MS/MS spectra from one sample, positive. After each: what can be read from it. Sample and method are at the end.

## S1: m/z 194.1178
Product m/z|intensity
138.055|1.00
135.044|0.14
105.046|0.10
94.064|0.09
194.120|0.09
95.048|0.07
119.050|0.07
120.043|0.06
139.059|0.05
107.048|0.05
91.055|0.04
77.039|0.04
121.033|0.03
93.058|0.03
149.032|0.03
C11H16NO2+; most likely C11H15NO2 as [M+H]+. No structure assigned. Likely class: Benzene and substituted derivatives. Estimated probability 0.97. Retention time: 307 s.
Chance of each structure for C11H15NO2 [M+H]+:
Butyl 4-aminobenzoate, CCCCOC(=O)c1ccc(N)cc1, p=0.19
Isobutamben, CC(C)COC(=O)c1ccc(N)cc1, p=0.12
none of these, p=0.69
Annotated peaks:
94.064 C6H8N+
95.048 C6H7O+ (loss of C5H9NO)
119.050 C8H7O+ (loss of C3H9NO)
120.043 C7H6NO+ (loss of C4H10O)
135.044 C8H7O2+ (loss of C3H9N)
138.055 C7H8NO2+ (loss of C4H8)

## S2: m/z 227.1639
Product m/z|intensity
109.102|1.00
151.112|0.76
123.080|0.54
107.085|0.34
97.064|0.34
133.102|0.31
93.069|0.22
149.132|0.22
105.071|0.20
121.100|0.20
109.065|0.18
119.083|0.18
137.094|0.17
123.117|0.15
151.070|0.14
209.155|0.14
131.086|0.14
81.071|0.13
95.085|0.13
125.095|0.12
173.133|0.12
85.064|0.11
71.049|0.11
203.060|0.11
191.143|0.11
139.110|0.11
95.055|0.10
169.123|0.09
Composition C13H23O3+; not identified further. Estimated probability 1.00. Retention time: 201 s.
Annotated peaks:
71.049 C4H7O+
81.071 C6H9+
85.064 C5H9O+
93.069 C7H9+
95.085 C7H11+
97.064 C6H9O+
105.071 C8H9+
107.085 C8H11+
109.065 C7H9O+
109.102 C8H13+
121.100 C9H13+
123.080 C8H11O+
123.117 C9H15+
125.095 C8H13O+
131.086 C10H11+ (loss of C3H12O3)
133.102 C10H13+ (loss of C3H10O3)
149.132 C11H17+ (loss of C2H6O3)
151.112 C10H15O+ (loss of C3H8O2)
169.123 C10H17O2+ (loss of C3H6O)
173.133 C13H17+ (loss of 3 H2O)
191.143 C13H19O+ (loss of 2 H2O)
209.155 C13H21O2+ (loss of H2O)

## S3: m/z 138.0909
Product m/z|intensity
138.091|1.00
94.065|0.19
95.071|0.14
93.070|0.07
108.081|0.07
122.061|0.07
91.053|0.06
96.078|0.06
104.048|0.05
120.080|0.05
C8H12NO+; most likely C8H11NO as [M+H]+. No structure assigned. Likely class: Pyridines and derivatives. Estimated probability 0.93. Retention time: 31 s.
Chance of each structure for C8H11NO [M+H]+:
2-(4-aminophenyl)ethanol, Nc1ccc(CCO)cc1, p=0.25
2,4,6-trimethylpyridin-3-ol, Cc1cc(C)c(O)c(C)n1, p=0.05
1,2,3-trimethylpyridin-4-one, Cc1c(C)n(C)ccc1=O, p=0.03
none of these, p=0.67
Annotated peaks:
91.053 C7H7+ (loss of CH5NO)
93.070 C7H9+ (loss of CH3NO)
94.065 C6H8N+ (loss of C2H4O)
104.048 C7H6N+ (loss of CH6O)
108.081 C7H10N+ (loss of CH2O)
120.080 C8H10N+ (loss of H2O)
122.061 C7H8NO+ (loss of CH4)
138.091 precursor

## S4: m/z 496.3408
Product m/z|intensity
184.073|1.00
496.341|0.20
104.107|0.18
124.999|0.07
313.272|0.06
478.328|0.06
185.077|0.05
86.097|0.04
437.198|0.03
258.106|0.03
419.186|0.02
Level 3: LPC 16:0 | C24H50NO7P | [M+H]+. Retention time: 391 s.
Annotated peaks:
104.107 C5H14NO+
124.999 C2H6O4P+
184.073 C5H15NO4P+
313.272 C19H37O3+
478.328 C24H49NO6P+ (loss of H2O)
496.341 precursor

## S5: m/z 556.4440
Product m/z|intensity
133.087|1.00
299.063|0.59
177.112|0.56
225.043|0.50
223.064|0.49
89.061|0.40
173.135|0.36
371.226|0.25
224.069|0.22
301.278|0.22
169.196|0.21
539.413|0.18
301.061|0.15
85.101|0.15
Composition C28H62NO9+; not identified further. Likely class: Organooxygen compounds. Estimated probability 0.95. Retention time: 440 s.
Annotated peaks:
85.101 C6H13+
89.061 C4H9O2+
133.087 C6H13O3+
169.196 C12H25+
177.112 C8H17O4+
371.226 C16H35O9+
539.413 C28H59O9+ (loss of NH3)

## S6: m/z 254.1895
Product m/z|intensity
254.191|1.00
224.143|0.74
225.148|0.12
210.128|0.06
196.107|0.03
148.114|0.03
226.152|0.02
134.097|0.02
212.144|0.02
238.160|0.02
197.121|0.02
Composition C18H24N+; not identified further. Estimated probability 1.00. Retention time: 259 s.
Annotated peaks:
210.128 C15H16N+ (loss of C3H8)
224.143 C16H18N+ (loss of C2H6)
254.191 precursor

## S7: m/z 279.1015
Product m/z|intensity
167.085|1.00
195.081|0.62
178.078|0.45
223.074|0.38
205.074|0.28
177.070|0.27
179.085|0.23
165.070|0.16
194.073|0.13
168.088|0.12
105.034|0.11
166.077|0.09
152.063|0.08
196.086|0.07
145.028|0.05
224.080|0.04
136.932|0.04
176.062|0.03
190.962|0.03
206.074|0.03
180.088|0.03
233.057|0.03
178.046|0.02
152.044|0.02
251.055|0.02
Composition C18H15O3+; not identified further. Estimated probability 1.00. Retention time: 390 s.
Chance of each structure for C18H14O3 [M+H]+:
2-ethoxy-3-phenylnaphthalene-1,4-dione, CCOC1=C(c2ccccc2)C(=O)c2ccccc2C1=O, p=0.29
none of these, p=0.71
Annotated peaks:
105.034 C7H5O+
145.028 C9H5O2+
165.070 C13H9+
167.085 C13H11+
177.070 C14H9+
179.085 C14H11+
195.081 C14H11O+ (loss of C4H4O2)
223.074 C15H11O2+ (loss of C3H4O)

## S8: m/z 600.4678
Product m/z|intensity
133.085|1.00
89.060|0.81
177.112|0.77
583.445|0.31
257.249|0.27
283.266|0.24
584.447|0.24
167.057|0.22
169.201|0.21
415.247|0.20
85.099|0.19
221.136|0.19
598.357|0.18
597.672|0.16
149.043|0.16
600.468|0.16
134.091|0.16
Composition C30H66NO10+; not identified further. Estimated probability 0.99. Retention time: 438 s.
Annotated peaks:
89.060 C4H9O2+
133.085 C6H13O3+
149.043 C5H9O5+
177.112 C8H17O4+
221.136 C10H21O5+
257.249 C16H33O2+
583.445 C30H63O10+ (loss of NH3)
600.468 precursor

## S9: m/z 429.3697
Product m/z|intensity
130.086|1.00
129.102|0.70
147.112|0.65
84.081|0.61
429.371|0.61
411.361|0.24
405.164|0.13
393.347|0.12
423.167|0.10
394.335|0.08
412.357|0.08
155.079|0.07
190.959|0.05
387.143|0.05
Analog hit: 3-hydroxytetradecanoyl lysine | CCCCCCCCCCCC(O)CC(=O)NC(CCCCN)C(=O)O | [M+H]+ | delta +56.0626 | +C4H8. So [M+H]+ of C24H48N2O4. Likely change: C4H8 more (longer chain). The formula is firmer than the structure. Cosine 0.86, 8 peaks. Retention time: 387 s.
Annotated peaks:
84.081 C5H10N+
129.102 C6H13N2O+
130.086 C6H12NO2+
147.112 C6H15N2O2+
393.347 C24H45N2O2+ (loss of 2 H2O)
394.335 C24H44NO3+ (loss of H2O + NH3)
411.361 C24H47N2O3+ (loss of H2O)
429.371 precursor

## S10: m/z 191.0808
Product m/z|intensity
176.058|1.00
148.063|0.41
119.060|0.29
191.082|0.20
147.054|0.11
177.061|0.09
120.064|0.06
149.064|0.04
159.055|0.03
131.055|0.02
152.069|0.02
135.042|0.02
C10H11N2O2+; most likely C10H10N2O2 as [M+H]+. No structure assigned. Estimated probability 0.97. Retention time: 47 s.
Annotated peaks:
119.060 C7H7N2+ (loss of C3H4O2)
147.054 C8H7N2O+ (loss of C2H4O)
191.082 precursor

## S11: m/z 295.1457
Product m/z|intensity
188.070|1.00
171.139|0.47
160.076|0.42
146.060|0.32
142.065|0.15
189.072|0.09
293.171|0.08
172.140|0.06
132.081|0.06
C18H19N2O2+; most likely C18H18N2O2 as [M+H]+. No structure assigned. Estimated probability 0.95. Retention time: 322 s.
Annotated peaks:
132.081 C9H10N+
142.065 C10H8N+
146.060 C9H8NO+
160.076 C10H10NO+
188.070 C11H10NO2+

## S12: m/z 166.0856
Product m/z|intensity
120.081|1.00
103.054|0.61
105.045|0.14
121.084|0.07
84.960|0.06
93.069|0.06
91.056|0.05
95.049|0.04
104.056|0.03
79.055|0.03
C9H11NO2, seen as [M+H]+. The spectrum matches Phenylalanine, NC(Cc1ccccc1)C(=O)O (MSI level 2). A positional isomer or stereoisomer could give the same spectrum. (Carboxylic acids and derivatives). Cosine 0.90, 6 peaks. Retention time: 31 s.
Annotated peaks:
79.055 C6H7+ (loss of C3H5NO2)
93.069 C7H9+ (loss of C2H3NO2)
95.049 C6H7O+ (loss of C3H5NO)
103.054 C8H7+ (loss of CH5NO2)
120.081 C8H10N+ phenylalanine immonium

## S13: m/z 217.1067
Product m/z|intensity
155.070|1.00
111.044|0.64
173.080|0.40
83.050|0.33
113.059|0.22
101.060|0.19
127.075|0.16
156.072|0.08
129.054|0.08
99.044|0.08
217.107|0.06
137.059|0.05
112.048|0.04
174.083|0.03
Composition C10H17O5+; not identified further. Estimated probability 0.99. Retention time: 183 s.
Annotated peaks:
83.050 C5H7O+
99.044 C5H7O2+
101.060 C5H9O2+
111.044 C6H7O2+
113.059 C6H9O2+
127.075 C7H11O2+ (loss of C3H6O3)
129.054 C6H9O3+ (loss of C4H8O2)
137.059 C8H9O2+ (loss of C2H8O3)
155.070 C8H11O3+ (loss of C2H6O2)
173.080 C8H13O4+ (loss of C2H4O)
217.107 precursor

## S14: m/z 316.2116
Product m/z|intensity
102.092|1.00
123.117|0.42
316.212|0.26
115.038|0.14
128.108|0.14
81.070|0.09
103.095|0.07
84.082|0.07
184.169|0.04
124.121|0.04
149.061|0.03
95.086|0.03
C16H30NO5+; most likely C16H29NO5 as [M+H]+. No structure assigned. Likely class: Fatty Acyls. Estimated probability 0.91. Retention time: 142 s.
Chance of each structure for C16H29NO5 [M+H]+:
COC(=O)CCC(=O)OCCN1C(C)(C)CC(O)CC1(C)C, p=0.11
CC1(C)CC(OC(=O)CCCC(=O)O)CC(C)(C)N1CCO (in silico), p=0.03
COC(=O)CCC(=O)OC1CC(C)(C)N(CCO)C(C)(C)C1 (in silico), p=0.03
none of these, p=0.83
Annotated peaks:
81.070 C6H9+
84.082 C5H10N+
102.092 C5H12NO+
115.038 C5H7O3+
123.117 C9H15+
128.108 C7H14NO+
316.212 precursor

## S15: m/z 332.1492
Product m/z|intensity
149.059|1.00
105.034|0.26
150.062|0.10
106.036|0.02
C18H18O5, seen as [M+NH4]+; assigned to Diethylene glycol dibenzoate, O=C(OCCOCCOC(=O)c1ccccc1)c1ccccc1. Likely class: Benzene and substituted derivatives. Estimated probability 0.97. Retention time: 363 s.
Chance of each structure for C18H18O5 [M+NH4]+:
Diethylene glycol dibenzoate, O=C(OCCOCCOC(=O)c1ccccc1)c1ccccc1, p=0.97
none of these, p=0.03
Annotated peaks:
105.034 C7H5O+ benzoyl
149.059 C9H9O2+

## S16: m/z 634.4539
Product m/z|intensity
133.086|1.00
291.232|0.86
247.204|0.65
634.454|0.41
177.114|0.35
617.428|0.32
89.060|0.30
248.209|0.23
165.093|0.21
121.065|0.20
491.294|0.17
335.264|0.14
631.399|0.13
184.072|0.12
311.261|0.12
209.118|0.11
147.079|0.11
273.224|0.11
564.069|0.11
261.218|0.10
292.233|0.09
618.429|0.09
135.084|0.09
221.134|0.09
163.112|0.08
Composition C33H64NO10+; not identified further. Likely class: Phenol ethers. Estimated probability 1.00. Retention time: 427 s.
Annotated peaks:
89.060 C4H9O2+
121.065 C8H9O+
133.086 C6H13O3+
147.079 C10H11O+
163.112 C11H15O+
209.118 C12H17O3+
221.134 C17H17+
247.204 C17H27O+
291.232 C19H31O2+
617.428 C33H61O10+ (loss of NH3)
634.454 precursor

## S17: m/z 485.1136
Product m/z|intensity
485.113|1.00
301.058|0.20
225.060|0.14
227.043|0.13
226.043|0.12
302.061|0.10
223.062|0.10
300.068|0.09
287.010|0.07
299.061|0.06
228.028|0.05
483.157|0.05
Composition C23H21F3N2NaO3S+; not identified further. This ion alone may not settle the call. Estimated probability 0.90. Retention time: 467 s.
Annotated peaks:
225.060 C9H9F3N2Na+
485.113 precursor

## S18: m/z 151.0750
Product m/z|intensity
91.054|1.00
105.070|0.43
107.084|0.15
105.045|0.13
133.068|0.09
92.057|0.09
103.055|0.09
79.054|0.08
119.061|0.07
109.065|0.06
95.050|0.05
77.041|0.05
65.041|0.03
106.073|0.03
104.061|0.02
C9H11O2+; most likely C9H10O2 as [M+H]+. No structure assigned. Likely class: Benzene and substituted derivatives. Estimated probability 0.96. Retention time: 264 s.
Chance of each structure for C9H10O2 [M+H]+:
3,5-dimethylbenzoic acid, Cc1cc(C)cc(C(=O)O)c1, p=0.12
3,4-Dimethylbenzoic acid, Cc1ccc(C(=O)O)cc1C, p=0.05
2,4-dimethylbenzoic acid, Cc1ccc(C(=O)O)c(C)c1, p=0.04
none of these, p=0.79
Annotated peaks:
79.054 C6H7+ (loss of C3H4O2)
91.054 C7H7+ (loss of C2H4O2)
95.050 C6H7O+ (loss of C3H4O)
103.055 C8H7+ (loss of CH4O2)
105.070 C8H9+ (loss of CH2O2)
109.065 C7H9O+ (loss of C2H2O)

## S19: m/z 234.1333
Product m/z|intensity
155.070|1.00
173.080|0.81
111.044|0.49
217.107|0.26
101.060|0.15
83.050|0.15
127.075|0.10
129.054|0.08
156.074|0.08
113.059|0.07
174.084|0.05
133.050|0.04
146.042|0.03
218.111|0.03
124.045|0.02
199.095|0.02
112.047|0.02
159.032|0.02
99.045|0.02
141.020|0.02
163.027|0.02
Composition C10H20NO5+; not identified further. Estimated probability 1.00. Retention time: 184 s.
Annotated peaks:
83.050 C5H7O+
101.060 C5H9O2+
111.044 C6H7O2+
113.059 C6H9O2+
127.075 C7H11O2+
129.054 C6H9O3+
155.070 C8H11O3+ (loss of C2H9NO2)
173.080 C8H13O4+ (loss of C2H7NO)
217.107 C10H17O5+ (loss of NH3)

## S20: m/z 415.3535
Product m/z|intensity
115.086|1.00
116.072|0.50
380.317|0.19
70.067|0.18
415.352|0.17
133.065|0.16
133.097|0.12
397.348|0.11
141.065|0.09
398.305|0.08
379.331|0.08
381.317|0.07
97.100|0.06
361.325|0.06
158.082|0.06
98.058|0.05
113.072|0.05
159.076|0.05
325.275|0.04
C23H47N2O4+; most likely C23H46N2O4 as [M+H]+. No structure assigned. Likely class: Carboxylic acids and derivatives. Estimated probability 0.98. Retention time: 385 s.
Chance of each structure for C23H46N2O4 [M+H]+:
3-hydroxyoctadecanoyl ornithine, CCCCCCCCCCCCCCCC(O)CC(=O)NC(CCCN)C(=O)O, p=0.20
none of these, p=0.80
Annotated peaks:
97.100 C7H13+
113.072 C5H9N2O+
115.086 C5H11N2O+
116.072 C5H10NO2+
133.065 C9H9O+
133.097 C5H13N2O2+
141.065 C6H9N2O2+
158.082 C7H12NO3+
159.076 C6H11N2O3+
325.275 C20H37O3+ (loss of C3H10N2O)
379.331 C23H43N2O2+ (loss of 2 H2O)
380.317 C23H42NO3+ (loss of H2O + NH3)
415.352 precursor

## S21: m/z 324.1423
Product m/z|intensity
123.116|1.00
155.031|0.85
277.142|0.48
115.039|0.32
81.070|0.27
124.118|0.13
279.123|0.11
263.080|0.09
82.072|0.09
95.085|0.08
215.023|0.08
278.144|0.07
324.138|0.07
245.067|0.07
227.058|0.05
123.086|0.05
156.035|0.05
C14H23NNaO6+; most likely C14H23NO6 as [M+Na]+. No structure assigned. Likely class: Fatty Acyls. Estimated probability 0.95. Retention time: 349 s.
Annotated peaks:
81.070 C6H9+
95.085 C7H11+
115.039 C5H7O3+
123.116 C9H15+
155.031 C5H8NaO4+
324.138 precursor

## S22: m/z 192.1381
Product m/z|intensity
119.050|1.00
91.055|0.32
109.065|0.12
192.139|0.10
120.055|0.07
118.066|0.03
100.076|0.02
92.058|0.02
Level 2: DEET | C12H17NO | [M+H]+ | CCN(CC)C(=O)c1cccc(C)c1. (Benzenoids / Benzene and substituted derivatives). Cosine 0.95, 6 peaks. Retention time: 282 s.
Annotated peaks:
91.055 C7H7+
100.076 C5H10NO+ (loss of C7H8)
109.065 C7H9O+ (loss of C5H9N)
118.066 C8H8N+ (loss of C4H10O)
119.050 C8H7O+ (loss of C4H11N)
192.139 precursor

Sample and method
Species: Leptospira
Mass spectrometer: maXis
Strain: Manilae
Method: C18 LC-MS/MS positive mode, maXis
Medium: minimal medium
Title: Leptospira-media-test
